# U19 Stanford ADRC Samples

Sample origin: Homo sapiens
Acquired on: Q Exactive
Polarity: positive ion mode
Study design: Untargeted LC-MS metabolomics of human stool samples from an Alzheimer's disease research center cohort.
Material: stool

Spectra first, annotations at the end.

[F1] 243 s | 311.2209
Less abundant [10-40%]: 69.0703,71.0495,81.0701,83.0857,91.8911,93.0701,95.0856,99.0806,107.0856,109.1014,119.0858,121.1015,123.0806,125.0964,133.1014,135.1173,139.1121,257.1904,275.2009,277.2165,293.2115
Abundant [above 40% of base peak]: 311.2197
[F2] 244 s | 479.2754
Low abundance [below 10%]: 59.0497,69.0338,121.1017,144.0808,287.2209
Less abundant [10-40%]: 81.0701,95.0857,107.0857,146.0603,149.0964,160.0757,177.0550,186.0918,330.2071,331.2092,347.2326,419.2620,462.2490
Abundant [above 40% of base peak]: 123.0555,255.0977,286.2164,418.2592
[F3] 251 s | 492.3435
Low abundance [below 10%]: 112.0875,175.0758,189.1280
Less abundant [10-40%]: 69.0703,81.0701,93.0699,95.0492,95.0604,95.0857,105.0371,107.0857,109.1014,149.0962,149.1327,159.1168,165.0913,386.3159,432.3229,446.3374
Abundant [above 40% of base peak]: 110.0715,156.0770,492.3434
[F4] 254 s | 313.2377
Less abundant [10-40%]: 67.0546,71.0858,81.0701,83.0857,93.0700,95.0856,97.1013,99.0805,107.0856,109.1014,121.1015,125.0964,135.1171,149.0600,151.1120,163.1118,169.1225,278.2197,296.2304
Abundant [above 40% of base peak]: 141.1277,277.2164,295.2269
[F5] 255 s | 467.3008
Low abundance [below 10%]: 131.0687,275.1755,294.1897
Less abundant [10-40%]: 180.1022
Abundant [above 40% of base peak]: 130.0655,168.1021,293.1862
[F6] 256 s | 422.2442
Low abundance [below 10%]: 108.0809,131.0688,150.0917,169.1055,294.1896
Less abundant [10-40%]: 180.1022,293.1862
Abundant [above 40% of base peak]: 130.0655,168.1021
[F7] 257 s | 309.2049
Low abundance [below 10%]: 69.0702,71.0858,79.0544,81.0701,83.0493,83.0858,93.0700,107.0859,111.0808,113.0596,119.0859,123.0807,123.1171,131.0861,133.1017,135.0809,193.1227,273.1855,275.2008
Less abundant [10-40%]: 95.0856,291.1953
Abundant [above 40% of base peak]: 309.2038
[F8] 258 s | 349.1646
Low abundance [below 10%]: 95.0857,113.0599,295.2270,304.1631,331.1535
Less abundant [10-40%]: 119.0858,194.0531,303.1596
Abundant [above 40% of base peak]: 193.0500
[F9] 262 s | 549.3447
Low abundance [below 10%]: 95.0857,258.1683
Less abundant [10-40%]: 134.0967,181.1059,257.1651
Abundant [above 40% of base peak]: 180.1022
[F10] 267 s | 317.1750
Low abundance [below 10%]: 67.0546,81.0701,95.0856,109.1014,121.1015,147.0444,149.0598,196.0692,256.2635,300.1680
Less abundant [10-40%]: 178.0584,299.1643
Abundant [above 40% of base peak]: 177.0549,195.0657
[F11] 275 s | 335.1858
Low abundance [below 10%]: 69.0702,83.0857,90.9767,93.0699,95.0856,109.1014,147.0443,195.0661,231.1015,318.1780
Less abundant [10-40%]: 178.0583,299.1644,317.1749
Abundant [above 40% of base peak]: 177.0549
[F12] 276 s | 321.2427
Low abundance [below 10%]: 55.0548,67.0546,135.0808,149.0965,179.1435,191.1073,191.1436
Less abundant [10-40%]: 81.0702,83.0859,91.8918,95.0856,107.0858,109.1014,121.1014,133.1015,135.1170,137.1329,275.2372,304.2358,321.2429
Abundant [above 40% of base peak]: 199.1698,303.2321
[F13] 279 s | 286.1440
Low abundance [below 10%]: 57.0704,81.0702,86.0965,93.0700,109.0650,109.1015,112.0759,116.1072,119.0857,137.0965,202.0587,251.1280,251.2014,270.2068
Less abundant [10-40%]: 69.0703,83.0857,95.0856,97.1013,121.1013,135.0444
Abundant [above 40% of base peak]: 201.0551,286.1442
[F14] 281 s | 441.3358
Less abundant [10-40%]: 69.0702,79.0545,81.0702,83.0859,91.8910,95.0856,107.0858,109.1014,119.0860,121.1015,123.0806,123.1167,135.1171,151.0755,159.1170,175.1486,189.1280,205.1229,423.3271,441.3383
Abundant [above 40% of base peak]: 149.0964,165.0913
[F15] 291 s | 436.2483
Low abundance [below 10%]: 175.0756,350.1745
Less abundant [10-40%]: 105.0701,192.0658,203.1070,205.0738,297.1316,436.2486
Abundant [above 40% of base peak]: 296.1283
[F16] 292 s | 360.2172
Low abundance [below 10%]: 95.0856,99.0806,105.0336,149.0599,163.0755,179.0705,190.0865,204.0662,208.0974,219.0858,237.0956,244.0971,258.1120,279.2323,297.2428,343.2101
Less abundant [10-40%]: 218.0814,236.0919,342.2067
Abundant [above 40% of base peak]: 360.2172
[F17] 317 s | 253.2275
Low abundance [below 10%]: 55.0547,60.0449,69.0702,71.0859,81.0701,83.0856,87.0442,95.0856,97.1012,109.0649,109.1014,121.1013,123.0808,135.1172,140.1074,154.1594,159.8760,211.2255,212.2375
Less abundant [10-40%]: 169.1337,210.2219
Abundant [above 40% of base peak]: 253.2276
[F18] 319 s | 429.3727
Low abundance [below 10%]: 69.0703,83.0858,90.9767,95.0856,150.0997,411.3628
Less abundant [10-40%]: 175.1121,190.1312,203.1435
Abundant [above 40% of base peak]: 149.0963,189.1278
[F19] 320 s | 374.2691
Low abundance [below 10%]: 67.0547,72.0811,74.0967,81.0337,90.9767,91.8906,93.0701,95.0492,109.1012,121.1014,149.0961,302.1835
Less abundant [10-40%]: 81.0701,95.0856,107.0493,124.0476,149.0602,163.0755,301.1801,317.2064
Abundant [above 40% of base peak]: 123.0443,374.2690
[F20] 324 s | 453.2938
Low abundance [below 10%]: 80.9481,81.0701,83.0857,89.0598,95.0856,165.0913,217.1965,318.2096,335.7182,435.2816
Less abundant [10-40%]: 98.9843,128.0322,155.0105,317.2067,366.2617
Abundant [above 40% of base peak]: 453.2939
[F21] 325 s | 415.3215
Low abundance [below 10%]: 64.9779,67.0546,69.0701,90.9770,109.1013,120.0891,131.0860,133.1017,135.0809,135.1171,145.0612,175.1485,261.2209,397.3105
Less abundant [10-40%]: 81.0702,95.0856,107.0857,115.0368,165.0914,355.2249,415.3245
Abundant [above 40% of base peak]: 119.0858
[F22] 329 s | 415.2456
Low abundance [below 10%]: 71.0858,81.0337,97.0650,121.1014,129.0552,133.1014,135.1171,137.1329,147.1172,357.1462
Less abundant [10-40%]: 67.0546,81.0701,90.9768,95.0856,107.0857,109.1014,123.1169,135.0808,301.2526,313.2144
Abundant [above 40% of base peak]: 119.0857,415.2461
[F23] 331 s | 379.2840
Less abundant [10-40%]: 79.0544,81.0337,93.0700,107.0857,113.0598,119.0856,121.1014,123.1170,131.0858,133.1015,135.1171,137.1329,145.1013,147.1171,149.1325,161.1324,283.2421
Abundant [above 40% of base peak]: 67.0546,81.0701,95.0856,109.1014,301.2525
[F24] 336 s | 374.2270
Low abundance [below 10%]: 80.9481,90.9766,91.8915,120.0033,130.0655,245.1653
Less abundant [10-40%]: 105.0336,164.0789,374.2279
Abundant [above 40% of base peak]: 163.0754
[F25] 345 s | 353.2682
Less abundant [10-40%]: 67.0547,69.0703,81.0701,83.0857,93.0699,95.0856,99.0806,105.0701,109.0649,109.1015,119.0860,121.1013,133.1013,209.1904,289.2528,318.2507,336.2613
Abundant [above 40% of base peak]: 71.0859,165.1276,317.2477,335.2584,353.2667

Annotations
F1 (311.2209): No annotation.
F2 (479.2754): Ion formula C25H39N2O7+; adduct and structure open. (p = 0.92).
Annotated peaks: 462.2490 C25H36NO7+ | 418.2592 C24H36NO5+ | 347.2326 C20H31N2O3+ | 330.2071 C20H28NO3+ | 286.2164 C19H28NO+ | 255.0977 C11H15N2O5+ | 186.0918 C12H12NO+ | 177.0550 C10H9O3+ | 160.0757 C10H10NO+ | 149.0964 C10H13O+ | 146.0603 C9H8NO+ | 144.0808 C10H10N+ | 123.0555 C6H7N2O+ | 121.1017 C9H13+ | 107.0857 C8H11+ | 95.0857 C7H11+ | 81.0701 C6H9+ | 69.0338 C4H5O+ | 59.0497 C3H7O+
F3 (492.3435): Ion formula C27H46N3O5+; adduct and structure open. (p = 0.97).
Annotated peaks: 492.3434 C27H46N3O5+ precursor | 446.3374 C26H44N3O3+ | 432.3229 C25H42N3O3+ | 386.3159 C24H40N3O+ | 189.1280 C13H17O+ | 175.0758 C11H11O2+ | 165.0913 C10H13O2+ | 159.1168 C12H15+ | 156.0770 C6H10N3O2+ | 149.1327 C11H17+ | 149.0962 C10H13O+ | 112.0875 C5H10N3+ | 110.0715 C5H8N3+ | 109.1014 C8H13+ | 107.0857 C8H11+ | 95.0857 C7H11+ | 95.0604 C5H7N2+ | 95.0492 C6H7O+ | 93.0699 C7H9+ | 81.0701 C6H9+ | 69.0703 C5H9+
F4 (313.2377): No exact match. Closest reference: FA 18:2;O ([M+H]+ 297.2424), shifted by +15.9949 (+O). That gives C18H32O4 ([M+H]+). Treat the relationship as a lead only.
Annotated peaks: 295.2269 C18H31O3+ | 277.2164 C18H29O2+ | 169.1225 C10H17O2+ | 163.1118 C11H15O+ | 151.1120 C10H15O+ | 135.1171 C10H15+ | 125.0964 C8H13O+ | 121.1015 C9H13+ | 109.1014 C8H13+ | 107.0856 C8H11+ | 99.0805 C6H11O+ | 97.1013 C7H13+ | 95.0856 C7H11+ | 93.0700 C7H9+ | 83.0857 C6H11+ | 81.0701 C6H9+ | 71.0858 C5H11+ | 67.0546 C5H7+
F5 (467.3008): No confident match or formula.
F6 (422.2442): Ion C25H32N3O3+, likely [M+H]+ of C25H31N3O3; structure open. (p = 0.90).
Annotated peaks: 293.1862 C16H25N2O3+ | 180.1022 C10H14NO2+ | 168.1021 C9H14NO2+ | 150.0917 C9H12NO+ | 130.0655 C9H8N+ | 108.0809 C7H10N+
F7 (309.2049): Unknown.
F8 (349.1646): Ion C19H25O6+, likely [M+H]+ of C19H24O6; structure open. (p = 0.92).
Structure candidates for C19H24O6 [M+H]+, most likely first: CCC(=CC(C)CCc1c(O)c2c(c(C)c1OC)COC2=O)C(=O)O: 10% | COc1cc2c(c(O)c1CC=C(C)CCCC(C)C(=O)O)COC2=O (in silico): 5% | COc1c(C)c2c(c(O)c1CC=C(C)C(C)C(C)C(=O)O)C(=O)OC2: 3% | COc1cc2c(c(O)c1CC=C(C)CCCC(C)C(=O)O)C(=O)OC2 (in silico): 3% | none of these: 79%
Annotated peaks: 331.1535 C19H23O5+ | 303.1596 C18H23O4+ | 193.0500 C10H9O4+ | 119.0858 C9H11+ | 113.0599 C6H9O2+ | 95.0857 C7H11+
F9 (549.3447): No confident match or formula.
F10 (317.1750): Ion formula C19H25O4+; adduct and structure open.
Annotated peaks: 299.1643 C19H23O3+ | 195.0657 C10H11O4+ | 177.0549 C10H9O3+ | 149.0598 C9H9O2+ | 147.0444 C9H7O2+ | 121.1015 C9H13+ | 109.1014 C8H13+ | 95.0856 C7H11+ | 81.0701 C6H9+ | 67.0546 C5H7+
F11 (335.1858): Ion formula C19H27O5+; adduct and structure open. (p = 0.99).
Annotated peaks: 317.1749 C19H25O4+ | 299.1644 C19H23O3+ | 231.1015 C14H15O3+ | 195.0661 C10H11O4+ | 177.0549 C10H9O3+ | 147.0443 C9H7O2+ | 109.1014 C8H13+ | 95.0856 C7H11+ | 93.0699 C7H9+ | 83.0857 C6H11+ | 69.0702 C5H9+
F12 (321.2427): Ion formula C20H33O3+; adduct and structure open.
Annotated peaks: 321.2429 C20H33O3+ precursor | 303.2321 C20H31O2+ | 275.2372 C19H31O+ | 199.1698 C12H23O2+ | 191.1436 C13H19O+ | 191.1073 C12H15O2+ | 179.1435 C12H19O+ | 149.0965 C10H13O+ | 137.1329 C10H17+ | 135.1170 C10H15+ | 135.0808 C9H11O+ | 133.1015 C10H13+ | 121.1014 C9H13+ | 109.1014 C8H13+ | 107.0858 C8H11+ | 95.0856 C7H11+ | 83.0859 C6H11+ | 81.0702 C6H9+ | 67.0546 C5H7+ | 55.0548 C4H7+
F13 (286.1440): Ion formula C17H20NO3+; adduct and structure open.
Annotated peaks: 286.1442 C17H20NO3+ precursor | 201.0551 C12H9O3+ | 137.0965 C9H13O+ | 135.0444 C8H7O2+ | 121.1013 C9H13+ | 119.0857 C9H11+ | 116.1072 C6H14NO+ | 112.0759 C6H10NO+ | 109.1015 C8H13+ | 109.0650 C7H9O+ | 97.1013 C7H13+ | 95.0856 C7H11+ | 93.0700 C7H9+ | 86.0965 C5H12N+ | 83.0857 C6H11+ | 81.0702 C6H9+ | 69.0703 C5H9+ | 57.0704 C4H9+
F14 (441.3358): Ion formula C29H45O3+; adduct and structure open. Class: Prenol lipids.
Annotated peaks: 441.3383 C29H45O3+ precursor | 423.3271 C29H43O2+ | 205.1229 C13H17O2+ | 189.1280 C13H17O+ | 175.1486 C13H19+ | 165.0913 C10H13O2+ | 159.1170 C12H15+ | 151.0755 C9H11O2+ | 149.0964 C10H13O+ | 135.1171 C10H15+ | 123.1167 C9H15+ | 123.0806 C8H11O+ | 121.1015 C9H13+ | 119.0860 C9H11+ | 109.1014 C8H13+ | 107.0858 C8H11+ | 95.0856 C7H11+ | 83.0859 C6H11+ | 81.0702 C6H9+ | 79.0545 C6H7+ | 69.0702 C5H9+
F15 (436.2483): Ion C27H34NO4+, likely [M+H]+ of C27H33NO4; structure open. Class: Isoindoles and derivatives.
Annotated peaks: 436.2486 C27H34NO4+ precursor | 350.1745 C22H24NO3+ | 296.1283 C18H18NO3+ | 205.0738 C11H11NO3+• | 203.1070 C13H15O2+ | 192.0658 C10H10NO3+ | 175.0756 C11H11O2+ | 105.0701 C8H9+
F16 (360.2172): Ion formula C21H30NO4+; adduct and structure open.
Annotated peaks: 360.2172 C21H30NO4+ precursor | 342.2067 C21H28NO3+ | 258.1120 C15H16NO3+ | 244.0971 C14H14NO3+ | 236.0919 C12H14NO4+ | 218.0814 C12H12NO3+ | 208.0974 C11H14NO3+ | 204.0662 C11H10NO3+ | 190.0865 C11H12NO2+ | 179.0705 C10H11O3+ | 163.0755 C10H11O2+ | 149.0599 C9H9O2+ | 105.0336 C7H5O+ | 99.0806 C6H11O+ | 95.0856 C7H11+
F17 (253.2275): Ion formula C15H29N2O+; adduct and structure open.
Annotated peaks: 253.2276 C15H29N2O+ precursor | 210.2219 C14H28N+ | 169.1337 C9H17N2O+ | 154.1594 C10H20N+ | 140.1074 C8H14NO+ | 135.1172 C10H15+ | 123.0808 C8H11O+ | 121.1013 C9H13+ | 109.1014 C8H13+ | 109.0649 C7H9O+ | 97.1012 C7H13+ | 95.0856 C7H11+ | 83.0856 C6H11+ | 81.0701 C6H9+ | 71.0859 C5H11+ | 69.0702 C5H9+ | 60.0449 C2H6NO+ | 55.0547 C4H7+
F18 (429.3727): Ion formula C29H49O2+; adduct and structure open. Class: Prenol lipids. (p = 1.00).
Annotated peaks: 411.3628 C29H47O+ | 203.1435 C14H19O+ | 189.1278 C13H17O+ | 175.1121 C12H15O+ | 149.0963 C10H13O+ | 95.0856 C7H11+ | 83.0858 C6H11+ | 69.0703 C5H9+
F19 (374.2691): Ion formula C23H36NO3+; adduct and structure open. Class: Phenols. (p = 1.00).
Annotated peaks: 374.2690 C23H36NO3+ precursor | 301.1801 C19H25O3+ | 163.0755 C10H11O2+ | 149.0961 C10H13O+ | 149.0602 C9H9O2+ | 123.0443 C7H7O2+ | 121.1014 C9H13+ | 109.1012 C8H13+ | 107.0493 C7H7O+ | 95.0856 C7H11+ | 95.0492 C6H7O+ | 93.0701 C7H9+ | 81.0701 C6H9+ | 81.0337 C5H5O+ | 74.0967 C4H12N+ | 72.0811 C4H10N+ | 67.0547 C5H7+
F20 (453.2938): Ion C22H42N2NaO6+, likely [M+Na]+ of C22H42N2O6; structure open. (p = 0.95).
Structure candidates for C22H42N2O6 [M+Na]+, most likely first: N-3-hydroxy-13-methyl-hexadecanoyl glycyl-serine, CC(C)CCCCCCCCCCCC(O)CC(=O)NCC(=O)NC(CO)C(=O)O: 5% | CCCCCCCCCCCCCCCC(=O)NC(CO)C(=O)NC(CO)C(=O)O (in silico): 4% | CCCC(C)CCCCCCCCCC(O)CC(=O)NCC(=O)NC(CO)C(=O)O: 3% | none of these: 88%
Annotated peaks: 453.2939 C22H42N2NaO6+ precursor | 366.2617 C19H37NNaO4+ | 317.2067 C15H29N2O5+ | 165.0913 C10H13O2+ | 128.0322 C3H7NNaO3+ | 95.0856 C7H11+ | 83.0857 C6H11+ | 81.0701 C6H9+
F21 (415.3215): Ion formula C27H43O3+; adduct and structure open. (p = 0.98).
Annotated peaks: 415.3245 C27H43O3+ precursor | 397.3105 C27H41O2+ | 261.2209 C18H29O+ | 175.1485 C13H19+ | 165.0914 C10H13O2+ | 135.1171 C10H15+ | 135.0809 C9H11O+ | 133.1017 C10H13+ | 131.0860 C10H11+ | 119.0858 C9H11+ | 109.1013 C8H13+ | 107.0857 C8H11+ | 95.0856 C7H11+ | 81.0702 C6H9+ | 69.0701 C5H9+ | 67.0546 C5H7+
F22 (415.2456): Ion C23H36NaO5+, likely [M+Na]+ of C23H36O5; structure open.
Annotated peaks: 415.2461 C23H36NaO5+ precursor | 313.2144 C19H30NaO2+ | 301.2526 C21H33O+ | 147.1172 C11H15+ | 137.1329 C10H17+ | 135.1171 C10H15+ | 135.0808 C9H11O+ | 133.1014 C10H13+ | 129.0552 C6H9O3+ | 123.1169 C9H15+ | 121.1014 C9H13+ | 119.0857 C9H11+ | 109.1014 C8H13+ | 107.0857 C8H11+ | 97.0650 C6H9O+ | 95.0856 C7H11+ | 81.0701 C6H9+ | 81.0337 C5H5O+ | 71.0858 C5H11+ | 67.0546 C5H7+
F23 (379.2840): Level 3: related to MG 18:3, with +C2H2 (+26.0157 Da). Ion C23H39O4+, neutral C23H38O4. The link is tentative.
Annotated peaks: 161.1324 C12H17+ | 149.1325 C11H17+ | 147.1171 C11H15+ | 145.1013 C11H13+ | 137.1329 C10H17+ | 135.1171 C10H15+ | 133.1015 C10H13+ | 131.0858 C10H11+ | 123.1170 C9H15+ | 121.1014 C9H13+ | 119.0856 C9H11+ | 109.1014 C8H13+ | 107.0857 C8H11+ | 95.0856 C7H11+ | 93.0700 C7H9+ | 81.0701 C6H9+ | 79.0544 C6H7+ | 67.0546 C5H7+
F24 (374.2270): Unknown.
F25 (353.2682): Level 3: related to FA 18:2;O, with +C3H4O (+56.0262 Da). Likely C21H36O4, observed as [M+H]+. Treat the relationship as a lead only.
Annotated peaks: 353.2667 C21H37O4+ precursor | 335.2584 C21H35O3+ | 317.2477 C21H33O2+ | 289.2528 C20H33O+ | 165.1276 C11H17O+ | 133.1013 C10H13+ | 121.1013 C9H13+ | 119.0860 C9H11+ | 109.1015 C8H13+ | 105.0701 C8H9+ | 99.0806 C6H11O+ | 95.0856 C7H11+ | 93.0699 C7H9+ | 83.0857 C6H11+ | 81.0701 C6H9+ | 71.0859 C5H11+ | 69.0703 C5H9+ | 67.0547 C5H7+
